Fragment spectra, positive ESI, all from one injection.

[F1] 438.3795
very strong, over 70%:
89.0599 / 133.0863
medium, 10 to 30%:
239.1492 [C10H23O6+]
weak, up to 10%:
57.0704 / 90.0631 / 134.0899 / 151.0965 [C6H15O4+] / 177.1125 / 195.1236 [C8H19O5+] / 203.1071
-> C23H52NO6+; most likely C23H48O6 as [M+NH4]+. No structure assigned. Likely class: Organooxygen compounds. Retention time: 6.7 min.
Chance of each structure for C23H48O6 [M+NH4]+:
- 2-[2-[2-[2-(2-tridecoxyethoxy)ethoxy]ethoxy]ethoxy]ethanol, CCCCCCCCCCCCCOCCOCCOCCOCCOCCO: 0.13
- CCCCCCCCCCCC(C)OCCOCCOCCOCCOCCO (in silico): 0.08
- CCCCCCCC(CCCCC)OCCOCCOCCOCCOCCO: 0.03
- not listed: 0.76

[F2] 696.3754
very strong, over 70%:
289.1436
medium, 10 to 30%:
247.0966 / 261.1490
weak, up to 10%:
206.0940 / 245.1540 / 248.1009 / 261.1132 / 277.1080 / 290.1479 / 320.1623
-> No annotation. Retention time: 6.9 min.

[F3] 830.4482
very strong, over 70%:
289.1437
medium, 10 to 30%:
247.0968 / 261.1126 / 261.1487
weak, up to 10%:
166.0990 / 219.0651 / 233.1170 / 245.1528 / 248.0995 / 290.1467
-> Unknown. Retention time: 7.1 min.

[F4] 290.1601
very strong, over 70%:
169.0863 [C9H13O3+]
medium, 10 to 30%:
97.0649 [C6H9O+] / 101.0599 [C5H9O2+] / 109.0651 [C7H9O+] / 111.0442 [C6H7O2+] / 123.0803 / 127.0758 [C7H11O2+] / 139.1124 [C9H15O+] / 167.1075 [C10H15O2+] / 227.1275 [C12H19O4+ (loss of CH5NO2)]
-> C13H24NO6+; most likely C13H20O6 as [M+NH4]+. No structure assigned. Retention time: 7.5 min.
Chance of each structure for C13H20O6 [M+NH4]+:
- 6,8-dioxotridecanedioic acid, O=C(O)CCCCC(=O)CC(=O)CCCCC(=O)O: 0.05
- CCC1CC(=O)OC(C)CC(=O)OC(C)CC(=O)O1: 0.03
- CC(C)(CC(=O)CC(=O)CC(C)(C)C(=O)O)C(=O)O (in silico): 0.03
- not listed: 0.89

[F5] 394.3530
very strong, over 70%:
89.0598
strong, 30 to 70%:
133.0863 / 195.1233 [C8H19O5+]
weak, up to 10%:
71.0859 / 90.0632 / 107.0705 [C4H11O3+] / 134.0898 / 151.0966 [C6H15O4+] / 177.1125 / 196.1263
-> C21H48NO5+; most likely C21H44O5 as [M+NH4]+. No structure assigned. Likely class: Organooxygen compounds. Retention time: 6.8 min.
Chance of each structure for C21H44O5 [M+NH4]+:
- 2-[2-[2-(2-tridecoxyethoxy)ethoxy]ethoxy]ethanol, CCCCCCCCCCCCCOCCOCCOCCOCCO: 0.13
- 2-[2-[2-(2-tridecan-7-yloxyethoxy)ethoxy]ethoxy]ethanol, CCCCCCC(CCCCCC)OCCOCCOCCOCCO: 0.06
- CCCCCCCCCCCC(C)OCCOCCOCCOCCO (in silico): 0.04
- not listed: 0.77

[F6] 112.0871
very strong, over 70%:
112.0873 [C5H10N3+ precursor]
medium, 10 to 30%:
70.0657 [C4H8N+ (loss of CH2N2)] / 71.0607 [C3H7N2+ (loss of C2H3N)]
weak, up to 10%:
58.0655 [C3H8N+ (loss of C2H2N2)] / 58.8872 / 68.0500 [C4H6N+ (loss of CH4N2)] / 69.0452 [C3H5N2+ (loss of C2H5N)] / 71.0575 / 85.0759 [C4H9N2+ (loss of HCN)] / 95.0606 [C5H7N2+ (loss of NH3)]
-> Ion formula C5H10N3+; adduct and structure open. Retention time: 7.7 min.

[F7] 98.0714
very strong, over 70%:
81.0450 [C4H5N2+ (loss of NH3)] / 98.0715 [C4H8N3+ precursor]
strong, 30 to 70%:
57.0453 [C2H5N2+ (loss of C2H3N)]
medium, 10 to 30%:
54.0344 [C3H4N+ (loss of CH4N2)]
weak, up to 10%:
56.0501 [C3H6N+ (loss of CH2N2)] / 69.0452 / 69.0705 / 71.0608 [C3H7N2+ (loss of HCN)] / 79.0546 / 80.0134
-> Ion formula C4H8N3+; adduct and structure open. Retention time: 7.5 min.

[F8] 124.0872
very strong, over 70%:
59.0609 [C2H7N2+ (loss of C4H3N)] / 68.0499 [C4H6N+ (loss of C2H4N2)] / 84.0447
strong, 30 to 70%:
70.0655 [C4H8N+ (loss of C2H2N2)] / 85.0763 [C4H9N2+ (loss of C2HN)] / 109.0763
medium, 10 to 30%:
82.0653 [C5H8N+ (loss of CH2N2)] / 83.0606 [C4H7N2+ (loss of C2H3N)] / 84.0560 [C3H6N3+ (loss of C3H4)] / 84.0810 [C5H10N+ (loss of CN2)]
-> Ion formula C6H10N3+; adduct and structure open. Retention time: 7.6 min.

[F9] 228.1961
very strong, over 70%:
95.0857 [C7H11+]
strong, 30 to 70%:
81.0702 [C6H9+] / 83.0857 [C6H11+] / 97.1013 [C7H13+] / 109.1014 [C8H13+] / 175.1486 [C13H19+ (loss of 2 H2O + NH3)]
medium, 10 to 30%:
55.0548 [C4H7+] / 67.0546 [C5H7+] / 69.0703 [C5H9+] / 133.1015 [C10H13+ (loss of C3H13NO2)]
-> Ion formula C13H26NO2+; adduct and structure open. Likely class: Fatty Acyls. Retention time: 7.5 min.

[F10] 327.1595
very strong, over 70%:
327.1595 [C20H23O4+ precursor]
medium, 10 to 30%:
299.1282 [C18H19O4+ (loss of C2H4)]
weak, up to 10%:
107.0859 [C8H11+] / 123.8658 / 137.0580 / 281.1528 / 284.1414 [C18H20O3+•] / 299.1649 [C19H23O3+ (loss of CO)] / 309.1489 [C20H21O3+ (loss of H2O)] / 312.1361 [C19H20O4+•]
-> Ion formula C20H23O4+; adduct and structure open. Retention time: 6.7 min.

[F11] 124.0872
very strong, over 70%:
124.0873 [C6H10N3+ precursor]
weak, up to 10%:
59.0610 [C2H7N2+ (loss of C4H3N)] / 68.0499 [C4H6N+ (loss of C2H4N2)] / 81.0451 [C4H5N2+ (loss of C2H5N)] / 83.0606 [C4H7N2+ (loss of C2H3N)] / 84.0446 / 84.0638 / 85.0763 [C4H9N2+ (loss of C2HN)] / 107.0606 [C6H7N2+ (loss of NH3)] / 109.0763
-> Ion formula C6H10N3+; adduct and structure open. Retention time: 7.7 min.

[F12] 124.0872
very strong, over 70%:
59.0609 [C2H7N2+ (loss of C4H3N)] / 68.0500 [C4H6N+ (loss of C2H4N2)]
strong, 30 to 70%:
70.0655 [C4H8N+ (loss of C2H2N2)] / 84.0446 / 85.0762 [C4H9N2+ (loss of C2HN)] / 109.0764
medium, 10 to 30%:
58.0657 [C3H8N+ (loss of C3H2N2)] / 82.0653 [C5H8N+ (loss of CH2N2)] / 83.0607 [C4H7N2+ (loss of C2H3N)] / 86.0840
-> Ion formula C6H10N3+; adduct and structure open. Retention time: 7.7 min.

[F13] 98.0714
very strong, over 70%:
81.0450 [C4H5N2+ (loss of NH3)] / 98.0715 [C4H8N3+ precursor]
medium, 10 to 30%:
54.0344 [C3H4N+ (loss of CH4N2)] / 57.0453 [C2H5N2+ (loss of C2H3N)]
weak, up to 10%:
53.8944 / 71.0606
-> C4H8N3+; most likely C4H7N3 as [M+H]+. No structure assigned. Retention time: 7.7 min.

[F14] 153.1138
very strong, over 70%:
112.0873 [C5H10N3+ (loss of C2H3N)] / 153.1137 [C7H13N4+ precursor]
strong, 30 to 70%:
110.0716 [C5H8N3+ (loss of C2H5N)] / 111.0919 [C6H11N2+ (loss of CH2N2)]
medium, 10 to 30%:
58.0657 [C3H8N+ (loss of C4H5N3)] / 59.0735 / 70.0656 [C4H8N+ (loss of C3H5N3)] / 95.0606 [C5H7N2+ (loss of C2H6N2)] / 111.0803 / 136.0876 [C7H10N3+ (loss of NH3)]
-> Ion formula C7H13N4+; adduct and structure open. Retention time: 7.7 min.

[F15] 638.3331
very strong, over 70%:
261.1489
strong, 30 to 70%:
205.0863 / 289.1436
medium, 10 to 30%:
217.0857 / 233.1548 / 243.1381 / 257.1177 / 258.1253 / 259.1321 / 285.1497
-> No confident match or formula. Retention time: 6.4 min.

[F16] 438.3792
very strong, over 70%:
89.0599
strong, 30 to 70%:
133.0863
medium, 10 to 30%:
239.1492 [C10H23O6+]
weak, up to 10%:
87.0443 / 90.0633 / 134.0895 / 151.0970 [C6H15O4+] / 177.1128 / 195.1235 / 240.1528
-> C23H52NO6+; most likely C23H48O6 as [M+NH4]+. No structure assigned. Likely class: Organooxygen compounds. Retention time: 6.7 min.
Chance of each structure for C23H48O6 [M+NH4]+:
- 2-[2-[2-[2-(2-tridecoxyethoxy)ethoxy]ethoxy]ethoxy]ethanol, CCCCCCCCCCCCCOCCOCCOCCOCCOCCO: 0.13
- CCCCCCCCCCCC(C)OCCOCCOCCOCCOCCO (in silico): 0.08
- CCCCCCCC(CCCCC)OCCOCCOCCOCCOCCO: 0.03
- not listed: 0.76

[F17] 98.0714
very strong, over 70%:
81.0450 [C4H5N2+ (loss of NH3)] / 98.0714 [C4H8N3+ precursor]
strong, 30 to 70%:
57.0453 [C2H5N2+ (loss of C2H3N)]
medium, 10 to 30%:
54.0344 [C3H4N+ (loss of CH4N2)]
weak, up to 10%:
55.9072 / 56.0500 [C3H6N+ (loss of CH2N2)] / 69.0703 / 71.0607 [C3H7N2+ (loss of HCN)] / 86.9798
-> Ion formula C4H8N3+; adduct and structure open. Retention time: 7.6 min.

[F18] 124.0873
very strong, over 70%:
124.0874 [C6H10N3+ precursor]
weak, up to 10%:
59.0609 [C2H7N2+ (loss of C4H3N)] / 68.0498 [C4H6N+ (loss of C2H4N2)] / 81.0451 [C4H5N2+ (loss of C2H5N)] / 83.0606 [C4H7N2+ (loss of C2H3N)] / 84.0446 / 97.0762 [C5H9N2+ (loss of HCN)] / 107.0605 [C6H7N2+ (loss of NH3)] / 109.0771
-> Ion formula C6H10N3+; adduct and structure open. Retention time: 7.7 min.

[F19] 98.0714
very strong, over 70%:
81.0450 [C4H5N2+ (loss of NH3)] / 98.0714 [C4H8N3+ precursor]
strong, 30 to 70%:
57.0453 [C2H5N2+ (loss of C2H3N)]
medium, 10 to 30%:
54.0344 [C3H4N+ (loss of CH4N2)]
weak, up to 10%:
55.0378 / 56.0500 / 58.0486 / 71.0607 [C3H7N2+ (loss of HCN)] / 82.0482 / 82.0653
-> Ion formula C4H8N3+; adduct and structure open. Retention time: 7.7 min.

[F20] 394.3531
very strong, over 70%:
89.0599
strong, 30 to 70%:
133.0863 / 195.1233 [C8H19O5+]
weak, up to 10%:
57.0703 [C4H9+] / 97.0651 / 107.0705 [C4H11O3+] / 149.0236 / 151.0968 [C6H15O4+] / 177.1126 / 196.1261
-> C21H48NO5+; most likely C21H44O5 as [M+NH4]+. No structure assigned. Likely class: Organooxygen compounds. Retention time: 6.8 min.
Chance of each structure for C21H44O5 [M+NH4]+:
- 2-[2-[2-(2-tridecoxyethoxy)ethoxy]ethoxy]ethanol, CCCCCCCCCCCCCOCCOCCOCCOCCO: 0.13
- 2-[2-[2-(2-tridecan-7-yloxyethoxy)ethoxy]ethoxy]ethanol, CCCCCCC(CCCCCC)OCCOCCOCCOCCO: 0.06
- CCCCCCCCCCCC(C)OCCOCCOCCOCCO (in silico): 0.04
- not listed: 0.77

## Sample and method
Species: Homo sapiens
MS platform: Q Exactive
Preparation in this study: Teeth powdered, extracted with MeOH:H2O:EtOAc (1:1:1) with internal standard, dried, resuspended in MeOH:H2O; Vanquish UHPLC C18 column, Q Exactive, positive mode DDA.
Treatment: peroxymonosulfate bleaching
Material: tooth crown (enamel and dentin)
Method: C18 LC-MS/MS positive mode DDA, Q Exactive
Study: phase 3 300 human teeth samples
MassIVE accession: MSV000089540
